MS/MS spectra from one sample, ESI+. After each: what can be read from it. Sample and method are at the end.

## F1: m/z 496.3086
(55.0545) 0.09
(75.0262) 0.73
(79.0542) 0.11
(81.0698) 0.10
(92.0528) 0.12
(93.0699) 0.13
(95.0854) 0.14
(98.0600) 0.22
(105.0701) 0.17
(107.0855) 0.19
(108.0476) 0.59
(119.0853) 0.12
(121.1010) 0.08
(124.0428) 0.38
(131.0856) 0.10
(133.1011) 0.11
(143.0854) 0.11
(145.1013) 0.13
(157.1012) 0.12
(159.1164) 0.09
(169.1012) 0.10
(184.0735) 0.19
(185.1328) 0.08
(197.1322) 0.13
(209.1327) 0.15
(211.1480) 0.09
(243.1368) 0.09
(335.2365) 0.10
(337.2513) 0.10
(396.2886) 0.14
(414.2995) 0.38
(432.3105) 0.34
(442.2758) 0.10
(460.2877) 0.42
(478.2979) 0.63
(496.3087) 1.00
Ion formula probably C27H46NO5S+. Class: Steroids and steroid derivatives. Confidence 0.75. Retention time: 322 s.
Peaks: m/z 496.3087 C27H46NO5S+ (precursor); m/z 478.2979 C27H44NO4S+ (loss of H2O); m/z 460.2877 C27H42NO3S+ (loss of 2 H2O); m/z 442.2758 C27H40NO2S+ (loss of 3 H2O); m/z 432.3105 C26H42NO4+ (loss of CH4OS); m/z 414.2995 C26H40NO3+ (loss of CH6O2S); m/z 396.2886 C26H38NO2+; m/z 337.2513 C24H33O+; m/z 335.2365 C24H31O+; m/z 211.1480 C16H19+; m/z 209.1327 C16H17+; m/z 197.1322 C15H17+; m/z 185.1328 C14H17+; m/z 184.0735 C9H12O4+•; m/z 169.1012 C13H13+; m/z 159.1164 C12H15+; m/z 157.1012 C12H13+; m/z 145.1013 C11H13+; m/z 143.0854 C11H11+; m/z 133.1011 C10H13+; m/z 131.0856 C10H11+; m/z 124.0428 C3H10NO2S+; m/z 121.1010 C9H13+; m/z 119.0853 C9H11+; m/z 108.0476 C3H10NOS+; m/z 107.0855 C8H11+; m/z 105.0701 C8H9+; m/z 98.0600 C5H8NO+; m/z 95.0854 C7H11+; m/z 93.0699 C7H9+; m/z 92.0528 C3H10NS+; m/z 81.0698 C6H9+; m/z 79.0542 C6H7+; m/z 75.0262 C3H7S+; m/z 55.0545 C4H7+

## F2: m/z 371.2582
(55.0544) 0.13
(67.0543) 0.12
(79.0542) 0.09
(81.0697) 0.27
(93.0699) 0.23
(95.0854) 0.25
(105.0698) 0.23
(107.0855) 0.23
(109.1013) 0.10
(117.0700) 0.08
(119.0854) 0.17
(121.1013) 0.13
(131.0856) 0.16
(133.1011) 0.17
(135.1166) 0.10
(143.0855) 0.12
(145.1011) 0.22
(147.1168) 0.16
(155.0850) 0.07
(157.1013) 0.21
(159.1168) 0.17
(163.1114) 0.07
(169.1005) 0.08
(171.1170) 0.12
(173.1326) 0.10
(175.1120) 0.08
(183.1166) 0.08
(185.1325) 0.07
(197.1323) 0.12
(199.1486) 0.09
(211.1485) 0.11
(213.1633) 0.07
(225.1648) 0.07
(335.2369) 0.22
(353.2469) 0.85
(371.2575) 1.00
Composition C24H35O3+; not identified further. Class: Steroids and steroid derivatives. Possibly formed in the source. Confidence 0.98. Retention time: 322 s.
Peaks: m/z 371.2575 C24H35O3+ (precursor); m/z 353.2469 C24H33O2+ (loss of H2O); m/z 335.2369 C24H31O+ (loss of 2 H2O); m/z 213.1633 C16H21+; m/z 211.1485 C16H19+; m/z 199.1486 C15H19+; m/z 197.1323 C15H17+; m/z 185.1325 C14H17+; m/z 183.1166 C14H15+; m/z 175.1120 C12H15O+; m/z 173.1326 C13H17+; m/z 171.1170 C13H15+; m/z 169.1005 C13H13+; m/z 163.1114 C11H15O+; m/z 159.1168 C12H15+; m/z 157.1013 C12H13+; m/z 155.0850 C12H11+; m/z 147.1168 C11H15+; m/z 145.1011 C11H13+; m/z 143.0855 C11H11+; m/z 135.1166 C10H15+; m/z 133.1011 C10H13+; m/z 131.0856 C10H11+; m/z 121.1013 C9H13+; m/z 119.0854 C9H11+; m/z 117.0700 C9H9+; m/z 109.1013 C8H13+; m/z 107.0855 C8H11+; m/z 105.0698 C8H9+; m/z 95.0854 C7H11+; m/z 93.0699 C7H9+; m/z 81.0697 C6H9+; m/z 79.0542 C6H7+; m/z 67.0543 C5H7+; m/z 55.0544 C4H7+

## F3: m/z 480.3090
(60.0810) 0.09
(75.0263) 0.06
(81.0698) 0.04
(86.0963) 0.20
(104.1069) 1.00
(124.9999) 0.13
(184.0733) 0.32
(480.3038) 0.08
Lipid: LPC 15:1 (C23H46NO7P, [M+H]+). Retention time: 323 s.
Peaks: m/z 480.3038 C23H47NO7P+ (precursor); m/z 184.0733 C5H15NO4P+; m/z 124.9999 C2H6O4P+; m/z 104.1069 C5H14NO+; m/z 86.0963 C5H12N+; m/z 81.0698 C6H9+; m/z 60.0810 C3H10N+

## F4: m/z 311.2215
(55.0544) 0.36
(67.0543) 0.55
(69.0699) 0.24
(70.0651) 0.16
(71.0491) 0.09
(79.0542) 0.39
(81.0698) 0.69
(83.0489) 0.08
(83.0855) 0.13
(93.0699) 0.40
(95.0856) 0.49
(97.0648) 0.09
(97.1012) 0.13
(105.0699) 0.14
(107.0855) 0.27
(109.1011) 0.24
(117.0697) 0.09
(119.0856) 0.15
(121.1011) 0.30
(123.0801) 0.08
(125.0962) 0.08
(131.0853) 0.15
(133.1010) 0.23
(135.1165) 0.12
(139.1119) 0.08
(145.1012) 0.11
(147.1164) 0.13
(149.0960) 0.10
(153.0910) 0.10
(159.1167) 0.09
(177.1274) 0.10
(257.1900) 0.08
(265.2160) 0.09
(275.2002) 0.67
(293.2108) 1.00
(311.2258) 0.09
The ion is best explained as C18H31O4+. Retention time: 324 s.
Peaks: m/z 293.2108 C18H29O3+ (loss of H2O); m/z 275.2002 C18H27O2+ (loss of 2 H2O); m/z 265.2160 C17H29O2+ (loss of CH2O2); m/z 257.1900 C18H25O+ (loss of 3 H2O); m/z 177.1274 C12H17O+; m/z 159.1167 C12H15+; m/z 153.0910 C9H13O2+; m/z 149.0960 C10H13O+; m/z 147.1164 C11H15+; m/z 145.1012 C11H13+; m/z 139.1119 C9H15O+; m/z 135.1165 C10H15+; m/z 133.1010 C10H13+; m/z 131.0853 C10H11+; m/z 125.0962 C8H13O+; m/z 123.0801 C8H11O+; m/z 121.1011 C9H13+; m/z 119.0856 C9H11+; m/z 117.0697 C9H9+; m/z 109.1011 C8H13+; m/z 107.0855 C8H11+; m/z 105.0699 C8H9+; m/z 97.1012 C7H13+; m/z 97.0648 C6H9O+; m/z 95.0856 C7H11+; m/z 93.0699 C7H9+; m/z 83.0855 C6H11+; m/z 83.0489 C5H7O+; m/z 81.0698 C6H9+; m/z 79.0542 C6H7+; m/z 71.0491 C4H7O+; m/z 69.0699 C5H9+; m/z 67.0543 C5H7+; m/z 55.0544 C4H7+

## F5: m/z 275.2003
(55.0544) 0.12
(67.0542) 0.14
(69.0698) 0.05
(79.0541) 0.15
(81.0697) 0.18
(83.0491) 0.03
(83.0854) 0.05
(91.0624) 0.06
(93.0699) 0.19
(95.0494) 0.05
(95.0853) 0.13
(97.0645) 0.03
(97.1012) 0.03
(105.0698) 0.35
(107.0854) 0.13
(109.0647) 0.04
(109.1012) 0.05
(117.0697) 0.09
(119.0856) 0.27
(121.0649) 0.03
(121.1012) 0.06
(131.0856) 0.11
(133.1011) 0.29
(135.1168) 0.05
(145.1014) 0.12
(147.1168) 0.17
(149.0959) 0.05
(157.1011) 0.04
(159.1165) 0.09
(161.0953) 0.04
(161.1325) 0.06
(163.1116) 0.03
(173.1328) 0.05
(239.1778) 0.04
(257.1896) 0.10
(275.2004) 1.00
Composition C18H27O2+; not identified further. Possibly formed in the source. Confidence 1.00. Retention time: 324 s.
Peaks: m/z 275.2004 C18H27O2+ (precursor); m/z 257.1896 C18H25O+ (loss of H2O); m/z 173.1328 C13H17+; m/z 163.1116 C11H15O+; m/z 161.1325 C12H17+; m/z 161.0953 C11H13O+; m/z 159.1165 C12H15+; m/z 157.1011 C12H13+; m/z 149.0959 C10H13O+; m/z 147.1168 C11H15+; m/z 145.1014 C11H13+; m/z 135.1168 C10H15+; m/z 133.1011 C10H13+; m/z 131.0856 C10H11+; m/z 121.1012 C9H13+; m/z 121.0649 C8H9O+; m/z 119.0856 C9H11+; m/z 117.0697 C9H9+; m/z 109.1012 C8H13+; m/z 109.0647 C7H9O+; m/z 107.0854 C8H11+; m/z 105.0698 C8H9+; m/z 97.1012 C7H13+; m/z 97.0645 C6H9O+; m/z 95.0853 C7H11+; m/z 95.0494 C6H7O+; m/z 93.0699 C7H9+; m/z 83.0854 C6H11+; m/z 83.0491 C5H7O+; m/z 81.0697 C6H9+; m/z 79.0541 C6H7+; m/z 69.0698 C5H9+; m/z 67.0542 C5H7+; m/z 55.0544 C4H7+

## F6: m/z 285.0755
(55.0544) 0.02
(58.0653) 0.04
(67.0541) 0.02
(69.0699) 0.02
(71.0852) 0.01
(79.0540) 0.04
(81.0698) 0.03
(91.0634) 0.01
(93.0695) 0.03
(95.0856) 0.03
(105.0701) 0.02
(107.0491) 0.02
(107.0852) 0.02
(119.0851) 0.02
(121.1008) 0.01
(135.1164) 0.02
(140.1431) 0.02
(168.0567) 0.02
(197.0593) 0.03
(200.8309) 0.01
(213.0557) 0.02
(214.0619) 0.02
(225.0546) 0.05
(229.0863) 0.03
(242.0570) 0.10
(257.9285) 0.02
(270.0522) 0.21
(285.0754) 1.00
Ion C16H13O5+, likely [M+H]+ of C16H12O5; structure open. Confidence 0.84. Retention time: 324 s.
Candidates, with the chance of each: Glycitein, COc1cc2c(=O)c(-c3ccc(O)cc3)coc2cc1O as [M+H]+, p=0.48; 2-(4-hydroxy-3-methoxyphenyl)chromenylium-5,7-diol, COc1cc(-c2ccc3c(O)cc(O)cc3[o+]2)ccc1O as [M]+, p=0.07; 2-(4-hydroxy-3-methoxyphenyl)chromenylium-3,7-diol, COc1cc(-c2[o+]c3cc(O)ccc3cc2O)ccc1O as [M]+, p=0.05; COc1cc(O)c2ccc(-c3ccc(O)c(O)c3)[o+]c2c1 as [M]+ (in silico), p=0.03; something else, p=0.37
Peaks: m/z 285.0754 C16H13O5+ (precursor); m/z 270.0522 C15H10O5+•; m/z 242.0570 C14H10O4+•; m/z 229.0863 C14H13O3+ (loss of C2O2); m/z 225.0546 C14H9O3+ (loss of C2H4O2); m/z 197.0593 C13H9O2+ (loss of C3H4O3); m/z 107.0491 C7H7O+; m/z 105.0701 C8H9+; m/z 79.0540 C6H7+; m/z 67.0541 C5H7+; m/z 55.0544 C4H7+

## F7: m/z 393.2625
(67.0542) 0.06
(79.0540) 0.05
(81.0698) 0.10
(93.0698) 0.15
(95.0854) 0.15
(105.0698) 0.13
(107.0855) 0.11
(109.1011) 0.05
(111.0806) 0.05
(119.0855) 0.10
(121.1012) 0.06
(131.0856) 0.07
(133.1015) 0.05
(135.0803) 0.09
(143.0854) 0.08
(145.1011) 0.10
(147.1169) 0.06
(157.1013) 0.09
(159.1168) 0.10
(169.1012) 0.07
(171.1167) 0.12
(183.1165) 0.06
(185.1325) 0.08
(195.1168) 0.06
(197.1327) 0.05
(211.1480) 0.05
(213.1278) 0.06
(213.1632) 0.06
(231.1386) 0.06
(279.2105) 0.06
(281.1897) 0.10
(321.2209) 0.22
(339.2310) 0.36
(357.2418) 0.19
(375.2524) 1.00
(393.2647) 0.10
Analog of Digitoxigenin (CC12CCC(O)CC1CCC1C2CCC2(C)C(C3=CC(=O)OC3)CCC12O); mass difference +18.0106, +H2O. 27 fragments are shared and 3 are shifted. That gives C23H37O5+. Treat the relationship as a lead only. Retention time: 325 s.
Peaks: m/z 393.2647 C23H37O5+ (precursor); m/z 375.2524 C23H35O4+ (loss of H2O); m/z 357.2418 C23H33O3+ (loss of 2 H2O); m/z 339.2310 C23H31O2+ (loss of 3 H2O); m/z 321.2209 C23H29O+ (loss of H8O4); m/z 279.2105 C21H27+; m/z 231.1386 C15H19O2+; m/z 213.1632 C16H21+; m/z 197.1327 C15H17+; m/z 185.1325 C14H17+; m/z 183.1165 C14H15+; m/z 171.1167 C13H15+; m/z 169.1012 C13H13+; m/z 159.1168 C12H15+; m/z 157.1013 C12H13+; m/z 147.1169 C11H15+; m/z 145.1011 C11H13+; m/z 143.0854 C11H11+; m/z 135.0803 C9H11O+; m/z 133.1015 C10H13+; m/z 131.0856 C10H11+; m/z 121.1012 C9H13+; m/z 119.0855 C9H11+; m/z 111.0806 C7H11O+; m/z 109.1011 C8H13+; m/z 107.0855 C8H11+; m/z 105.0698 C8H9+; m/z 95.0854 C7H11+; m/z 93.0698 C7H9+; m/z 81.0698 C6H9+; m/z 79.0540 C6H7+

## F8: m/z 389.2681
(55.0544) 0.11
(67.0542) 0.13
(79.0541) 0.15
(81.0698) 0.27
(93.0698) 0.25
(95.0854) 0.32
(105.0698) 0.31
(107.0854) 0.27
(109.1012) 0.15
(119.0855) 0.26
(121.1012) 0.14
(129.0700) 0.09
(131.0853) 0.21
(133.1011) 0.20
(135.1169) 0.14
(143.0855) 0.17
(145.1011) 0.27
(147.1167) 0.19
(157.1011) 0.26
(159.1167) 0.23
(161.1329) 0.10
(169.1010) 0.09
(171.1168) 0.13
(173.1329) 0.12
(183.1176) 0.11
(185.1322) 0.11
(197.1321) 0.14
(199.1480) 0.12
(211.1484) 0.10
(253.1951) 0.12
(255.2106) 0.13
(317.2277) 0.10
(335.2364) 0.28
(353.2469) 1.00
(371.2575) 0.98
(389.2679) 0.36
Composition C24H37O4+; not identified further. Class: Steroids and steroid derivatives. Possibly formed in the source. Confidence 1.00. Retention time: 325 s.
Peaks: m/z 389.2679 C24H37O4+ (precursor); m/z 371.2575 C24H35O3+ (loss of H2O); m/z 353.2469 C24H33O2+ (loss of 2 H2O); m/z 335.2364 C24H31O+ (loss of 3 H2O); m/z 255.2106 C19H27+; m/z 253.1951 C19H25+; m/z 211.1484 C16H19+; m/z 199.1480 C15H19+; m/z 197.1321 C15H17+; m/z 185.1322 C14H17+; m/z 183.1176 C14H15+; m/z 173.1329 C13H17+; m/z 171.1168 C13H15+; m/z 169.1010 C13H13+; m/z 161.1329 C12H17+; m/z 159.1167 C12H15+; m/z 157.1011 C12H13+; m/z 147.1167 C11H15+; m/z 145.1011 C11H13+; m/z 143.0855 C11H11+; m/z 135.1169 C10H15+; m/z 133.1011 C10H13+; m/z 131.0853 C10H11+; m/z 129.0700 C10H9+; m/z 121.1012 C9H13+; m/z 119.0855 C9H11+; m/z 109.1012 C8H13+; m/z 107.0854 C8H11+; m/z 105.0698 C8H9+; m/z 95.0854 C7H11+; m/z 93.0698 C7H9+; m/z 81.0698 C6H9+; m/z 79.0541 C6H7+; m/z 67.0542 C5H7+; m/z 55.0544 C4H7+

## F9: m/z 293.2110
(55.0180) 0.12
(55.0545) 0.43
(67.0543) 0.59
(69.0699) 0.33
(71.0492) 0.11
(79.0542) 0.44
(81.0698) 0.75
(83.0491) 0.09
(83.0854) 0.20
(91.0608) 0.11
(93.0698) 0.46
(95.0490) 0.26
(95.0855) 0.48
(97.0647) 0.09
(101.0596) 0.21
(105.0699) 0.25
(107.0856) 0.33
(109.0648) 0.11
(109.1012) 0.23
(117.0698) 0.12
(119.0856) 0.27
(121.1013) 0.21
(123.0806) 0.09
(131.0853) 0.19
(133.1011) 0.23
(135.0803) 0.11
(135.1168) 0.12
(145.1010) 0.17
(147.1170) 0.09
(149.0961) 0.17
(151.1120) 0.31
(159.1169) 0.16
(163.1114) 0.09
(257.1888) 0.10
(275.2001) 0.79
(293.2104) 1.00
Composition C18H29O3+; not identified further. Confidence 1.00. Retention time: 325 s.
Peaks: m/z 293.2104 C18H29O3+ (precursor); m/z 275.2001 C18H27O2+ (loss of H2O); m/z 163.1114 C11H15O+; m/z 159.1169 C12H15+; m/z 151.1120 C10H15O+; m/z 149.0961 C10H13O+; m/z 147.1170 C11H15+; m/z 145.1010 C11H13+; m/z 135.1168 C10H15+; m/z 135.0803 C9H11O+; m/z 133.1011 C10H13+; m/z 131.0853 C10H11+; m/z 123.0806 C8H11O+; m/z 121.1013 C9H13+; m/z 119.0856 C9H11+; m/z 117.0698 C9H9+; m/z 109.1012 C8H13+; m/z 109.0648 C7H9O+; m/z 107.0856 C8H11+; m/z 105.0699 C8H9+; m/z 101.0596 C5H9O2+; m/z 97.0647 C6H9O+; m/z 95.0855 C7H11+; m/z 95.0490 C6H7O+; m/z 93.0698 C7H9+; m/z 83.0854 C6H11+; m/z 83.0491 C5H7O+; m/z 81.0698 C6H9+; m/z 79.0542 C6H7+; m/z 71.0492 C4H7O+; m/z 69.0699 C5H9+; m/z 67.0543 C5H7+; m/z 55.0545 C4H7+; m/z 55.0180 C3H3O+

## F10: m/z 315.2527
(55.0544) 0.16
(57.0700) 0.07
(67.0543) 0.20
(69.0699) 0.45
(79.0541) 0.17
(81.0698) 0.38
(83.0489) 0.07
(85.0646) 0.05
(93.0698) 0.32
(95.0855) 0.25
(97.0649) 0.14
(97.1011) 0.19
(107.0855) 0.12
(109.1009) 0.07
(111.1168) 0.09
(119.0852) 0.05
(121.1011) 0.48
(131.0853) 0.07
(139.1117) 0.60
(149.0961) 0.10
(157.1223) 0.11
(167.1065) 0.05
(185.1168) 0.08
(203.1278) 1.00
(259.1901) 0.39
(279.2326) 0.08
C18H34O4, seen as [M+H]+. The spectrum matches Dibutyl sebacate, CCCCOC(=O)CCCCCCCCC(=O)OCCCC (MSI level 2). Class: Fatty Acyls. Retention time: 325 s.
Peaks: m/z 259.1901 C14H27O4+ (*OC(=O)CCCCCCCCC(=O)OCCCC); m/z 203.1278 C10H19O4+; m/z 185.1168 C10H17O3+; m/z 167.1065 C10H15O2+; m/z 157.1223 C9H17O2+ (*CCCCC(=O)OCCCC); m/z 149.0961 C10H13O+; m/z 139.1117 C9H15O+; m/z 131.0853 C10H11+; m/z 121.1011 C9H13+; m/z 119.0852 C9H11+; m/z 111.1168 C8H15+; m/z 109.1009 C8H13+; m/z 107.0855 C8H11+; m/z 97.1011 C7H13+; m/z 97.0649 C6H9O+; m/z 95.0855 C7H11+; m/z 93.0698 C7H9+; m/z 85.0646 C5H9O+; m/z 83.0489 C5H7O+; m/z 81.0698 C6H9+; m/z 79.0541 C6H7+; m/z 69.0699 C5H9+; m/z 67.0543 C5H7+; m/z 57.0700 C4H9+ (*CCCC); m/z 55.0544 C4H7+

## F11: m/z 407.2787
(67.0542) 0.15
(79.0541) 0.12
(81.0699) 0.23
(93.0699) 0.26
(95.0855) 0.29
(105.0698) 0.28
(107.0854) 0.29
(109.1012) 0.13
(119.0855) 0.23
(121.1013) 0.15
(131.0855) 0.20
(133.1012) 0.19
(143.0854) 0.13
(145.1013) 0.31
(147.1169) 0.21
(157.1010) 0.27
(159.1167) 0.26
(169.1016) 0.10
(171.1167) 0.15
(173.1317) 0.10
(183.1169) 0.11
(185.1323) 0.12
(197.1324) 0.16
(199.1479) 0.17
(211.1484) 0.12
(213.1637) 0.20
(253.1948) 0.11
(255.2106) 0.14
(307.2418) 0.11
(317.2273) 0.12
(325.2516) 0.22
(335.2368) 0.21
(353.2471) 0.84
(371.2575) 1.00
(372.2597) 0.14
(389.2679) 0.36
Ion C24H39O5+, likely [M+H]+ of C24H38O5; structure open. Confidence 0.96. Retention time: 326 s.
Peaks: m/z 389.2679 C24H37O4+ (loss of H2O); m/z 371.2575 C24H35O3+ (loss of 2 H2O); m/z 353.2471 C24H33O2+ (loss of 3 H2O); m/z 335.2368 C24H31O+ (loss of H8O4); m/z 325.2516 C23H33O+ (loss of CH6O4); m/z 317.2273 C24H29+ (loss of H10O5); m/z 307.2418 C23H31+; m/z 255.2106 C19H27+; m/z 213.1637 C16H21+; m/z 211.1484 C16H19+; m/z 199.1479 C15H19+; m/z 197.1324 C15H17+; m/z 185.1323 C14H17+; m/z 183.1169 C14H15+; m/z 173.1317 C13H17+; m/z 171.1167 C13H15+; m/z 169.1016 C13H13+; m/z 159.1167 C12H15+; m/z 157.1010 C12H13+; m/z 147.1169 C11H15+; m/z 145.1013 C11H13+; m/z 143.0854 C11H11+; m/z 133.1012 C10H13+; m/z 131.0855 C10H11+; m/z 121.1013 C9H13+; m/z 119.0855 C9H11+; m/z 109.1012 C8H13+; m/z 107.0854 C8H11+; m/z 105.0698 C8H9+; m/z 95.0855 C7H11+; m/z 93.0699 C7H9+; m/z 81.0699 C6H9+; m/z 79.0541 C6H7+; m/z 67.0542 C5H7+

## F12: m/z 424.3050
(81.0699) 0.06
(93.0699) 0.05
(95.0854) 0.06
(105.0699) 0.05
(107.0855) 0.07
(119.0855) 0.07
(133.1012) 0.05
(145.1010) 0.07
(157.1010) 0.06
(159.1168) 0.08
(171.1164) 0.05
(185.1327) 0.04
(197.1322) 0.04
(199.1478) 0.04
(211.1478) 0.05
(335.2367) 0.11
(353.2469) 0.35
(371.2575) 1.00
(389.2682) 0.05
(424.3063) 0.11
3-Dehydrocholic acid, C24H38O5, [M+NH4]+, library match (level 2). SMILES CC(CCC(=O)O)C1CCC2C3C(O)CC4CC(=O)CCC4(C)C3CC(O)C12C. Retention time: 326 s.
Peaks: m/z 424.3063 C24H42NO5+ (precursor); m/z 371.2575 C24H35O3+ (loss of 2 H2O + NH3); m/z 353.2469 C24H33O2+ (loss of H9NO3); m/z 335.2367 C24H31O+ (loss of H11NO4); m/z 211.1478 C16H19+; m/z 199.1478 C15H19+; m/z 197.1322 C15H17+; m/z 185.1327 C14H17+; m/z 171.1164 C13H15+; m/z 159.1168 C12H15+; m/z 157.1010 C12H13+; m/z 145.1010 C11H13+; m/z 133.1012 C10H13+; m/z 119.0855 C9H11+; m/z 107.0855 C8H11+; m/z 105.0699 C8H9+; m/z 95.0854 C7H11+; m/z 93.0699 C7H9+; m/z 81.0699 C6H9+

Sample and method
Source: Mus musculus
Acquired on: Q Exactive
Preparation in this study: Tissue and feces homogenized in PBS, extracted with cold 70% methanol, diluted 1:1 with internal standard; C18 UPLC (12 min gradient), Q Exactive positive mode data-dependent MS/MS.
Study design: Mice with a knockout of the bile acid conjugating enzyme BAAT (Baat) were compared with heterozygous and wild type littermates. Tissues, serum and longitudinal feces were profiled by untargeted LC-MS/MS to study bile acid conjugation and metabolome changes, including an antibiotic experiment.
Material: feces
Extract: 70% methanol
Genotype: Baat knockout
Project: BAAT knockout mouse metabolome
